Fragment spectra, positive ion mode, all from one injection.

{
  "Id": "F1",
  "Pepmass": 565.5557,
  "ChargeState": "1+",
  "data": [[83.0862, 15, "C6H11+"], [85.1019, 100, "C6H13+"], [95.0862, 24, "C7H11+"], [99.1174, 11, "C7H15+"], [107.0862, 9, "C8H11+"], [109.1019, 16, "C8H13+"], [113.1329, 10, "C8H17+"], [565.5504, 48]]
}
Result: The ion is best explained as C37H73O3+. tR 1029 s. Collision energy 25.

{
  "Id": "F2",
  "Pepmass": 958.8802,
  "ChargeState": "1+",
  "data": [[81.0706, 60, "C6H9+"], [83.0861, 48, "C6H11+"], [85.1017, 30, "C6H13+"], [93.0704, 26, "C7H9+"], [95.0861, 80, "C7H11+"], [97.1017, 38, "C7H13+"], [109.1017, 39, "C8H13+"], [123.1172, 30, "C9H15+"], [573.4882, 27], [603.5317, 30], [629.5477, 28], [631.5613, 27], [633.5801, 31], [657.5807, 90], [659.5969, 100], [661.6141, 43, "C43H81O4+"], [663.6293, 46], [685.6126, 77]]
}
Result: triacylglycerol; TG 58:3; C61H112O6; [M+NH4]+. tR 1031 s. Collision energy 25.

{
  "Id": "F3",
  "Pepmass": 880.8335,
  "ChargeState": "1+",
  "data": [[81.0708, 7, "C6H9+"], [83.0861, 7, "C6H11+"], [85.1019, 10, "C6H13+"], [95.0862, 14, "C7H11+"], [97.1017, 10, "C7H13+"], [109.1016, 10, "C8H13+"], [123.1171, 5, "C9H15+"], [239.2374, 6, "C16H31O+"], [267.2686, 5], [579.5353, 100], [607.5666, 45]]
}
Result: Lipid: TG 52:0 (C55H106O6, [M+NH4]+). tR 1033 s. Collision energy 25.

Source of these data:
Mass spectrometer: Thermo Q Exactive Orbitrap
This injection: run type: pooled QC; method: positive ion mode; sample source: Renal cancer cells (RCC4) Factor Value[Ion; chromatography: Reversed phase; ACQUITY UPLC CSH C18 (150 x 2.1mm,1.7um); material: Renal cancer cells (RCC4)
Data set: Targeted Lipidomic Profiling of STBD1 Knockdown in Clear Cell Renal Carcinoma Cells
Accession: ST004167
